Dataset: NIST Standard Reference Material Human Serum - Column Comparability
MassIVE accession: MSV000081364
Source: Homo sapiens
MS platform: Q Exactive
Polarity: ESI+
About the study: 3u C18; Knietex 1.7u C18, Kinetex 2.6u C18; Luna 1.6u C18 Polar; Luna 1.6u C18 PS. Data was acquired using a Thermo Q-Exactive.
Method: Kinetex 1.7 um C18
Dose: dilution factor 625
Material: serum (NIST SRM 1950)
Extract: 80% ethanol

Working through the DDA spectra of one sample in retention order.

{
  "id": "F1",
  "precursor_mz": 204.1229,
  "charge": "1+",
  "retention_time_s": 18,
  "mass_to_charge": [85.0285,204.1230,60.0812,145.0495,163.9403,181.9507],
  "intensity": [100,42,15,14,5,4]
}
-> Level 2: Acetylcarnitine | C9H18NO4 | [M]+ | CC(=O)OC(CC(=O)O)C[N+](C)(C)C. (Fatty Acyls).
Annotated peaks: m/z 204.1230 precursor | m/z 145.0495 C6H9O4+ from *CC(CC(=O)O)OC(C)=O | m/z 85.0285 C4H5O2+ acylcarnitine marker | m/z 60.0812 C3H10N+ protonated trimethylamine

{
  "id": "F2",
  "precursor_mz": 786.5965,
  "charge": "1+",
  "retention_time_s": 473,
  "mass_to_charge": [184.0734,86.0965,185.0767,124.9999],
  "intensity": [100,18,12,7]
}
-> phosphatidylcholine; PC 36:2; C44H84NO8P; [M+H]+.
Annotated peaks: m/z 184.0734 C5H15NO4P+ | m/z 124.9999 C2H6O4P+ | m/z 86.0965 C5H12N+

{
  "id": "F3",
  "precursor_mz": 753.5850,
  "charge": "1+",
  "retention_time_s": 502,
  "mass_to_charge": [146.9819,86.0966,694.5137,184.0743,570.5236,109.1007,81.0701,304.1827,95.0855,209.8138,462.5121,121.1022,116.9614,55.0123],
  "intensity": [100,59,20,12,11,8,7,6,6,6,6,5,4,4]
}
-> Lipid SM 36:1;O2 (C41H83N2O6P, [M+Na]+); chains and positions are not fixed. (p = 0.90).
Annotated peaks: m/z 694.5137 C38H74NNaO6P+ (C3H9N lost) | m/z 146.9819 C2H5NaO4P+ | m/z 121.1022 C9H13+ | m/z 109.1007 C8H13+ | m/z 95.0855 C7H11+ | m/z 86.0966 C5H12N+ | m/z 81.0701 C6H9+

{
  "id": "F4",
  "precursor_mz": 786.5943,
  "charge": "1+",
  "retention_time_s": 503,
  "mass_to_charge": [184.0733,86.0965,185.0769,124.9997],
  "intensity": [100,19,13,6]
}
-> The ion is C44H85NO8P+. Likely class: Glycerophospholipids. (p = 1.00).
Annotated peaks: m/z 184.0733 C5H15NO4P+ | m/z 124.9997 C2H6O4P+ | m/z 86.0965 C5H12N+

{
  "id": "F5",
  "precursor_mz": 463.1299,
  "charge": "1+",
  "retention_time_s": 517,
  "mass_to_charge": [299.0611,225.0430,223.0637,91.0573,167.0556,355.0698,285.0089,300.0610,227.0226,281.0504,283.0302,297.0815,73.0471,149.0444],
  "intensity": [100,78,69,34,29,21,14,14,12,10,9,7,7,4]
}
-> [M+H-2H2O]+ of C23H25F3N2O5S; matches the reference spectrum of CC1CN(c2ccc(OC(F)(F)F)cc2)CC(C)N1S(=O)(=O)c1cccc2c1CC(C(=O)O)C2.
Annotated peaks: m/z 91.0573 C4H11S+

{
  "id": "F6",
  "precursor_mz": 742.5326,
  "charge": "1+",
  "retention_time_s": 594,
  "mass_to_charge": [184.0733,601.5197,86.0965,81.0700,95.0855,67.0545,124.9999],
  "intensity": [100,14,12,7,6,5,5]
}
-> The ion is C41H77NO8P+. Likely class: Glycerophospholipids. (p = 1.00).
Annotated peaks: m/z 601.5197 C39H69O4+ | m/z 184.0733 C5H15NO4P+ | m/z 124.9999 C2H6O4P+ | m/z 95.0855 C7H11+ | m/z 86.0965 C5H12N+ | m/z 81.0700 C6H9+ | m/z 67.0545 C5H7+

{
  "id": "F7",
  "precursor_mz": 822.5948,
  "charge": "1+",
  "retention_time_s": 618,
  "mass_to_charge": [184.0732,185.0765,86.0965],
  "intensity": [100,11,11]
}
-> Best ion formula, uncertain: C47H85NO8P+.
Annotated peaks: m/z 184.0732 C5H15NO4P+ | m/z 86.0965 C5H12N+

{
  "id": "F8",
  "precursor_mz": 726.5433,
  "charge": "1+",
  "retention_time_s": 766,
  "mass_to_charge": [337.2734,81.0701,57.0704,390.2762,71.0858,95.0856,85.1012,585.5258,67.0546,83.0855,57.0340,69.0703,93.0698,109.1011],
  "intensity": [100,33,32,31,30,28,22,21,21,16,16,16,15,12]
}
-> Lipid PE O-36:4 (C41H76NO7P, [M+H]+); chains and positions are not fixed. (p = 0.93).
Annotated peaks: m/z 585.5258 C39H69O3+ | m/z 390.2762 C20H41NO4P+ | m/z 337.2734 C21H37O3+ | m/z 109.1011 C8H13+ | m/z 95.0856 C7H11+ | m/z 93.0698 C7H9+ | m/z 85.1012 C6H13+ | m/z 83.0855 C6H11+ | m/z 81.0701 C6H9+ | m/z 71.0858 C5H11+ | m/z 69.0703 C5H9+ | m/z 67.0546 C5H7+ | m/z 57.0704 C4H9+ | m/z 57.0340 C3H5O+

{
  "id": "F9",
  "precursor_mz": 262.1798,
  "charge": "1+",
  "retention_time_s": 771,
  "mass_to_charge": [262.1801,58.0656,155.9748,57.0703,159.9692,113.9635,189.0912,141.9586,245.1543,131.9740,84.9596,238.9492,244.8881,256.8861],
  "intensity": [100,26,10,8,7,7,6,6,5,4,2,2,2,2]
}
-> Likely formula C16H23NO2 ([M+H]+, ion C16H24NO2+). (p = 0.95).
Candidates for C16H25NO3 [M+H-H2O]+, with the chance of each: Axomadol, COc1cccc(C2(O)CC(O)CCC2CN(C)C)c1: 10% | something else: 90%
Annotated peaks: m/z 262.1801 precursor | m/z 245.1543 C16H21O2+ (NH3 lost) | m/z 189.0912 C12H13O2+ (C4H11N lost) | m/z 58.0656 C3H8N+ | m/z 57.0703 C4H9+
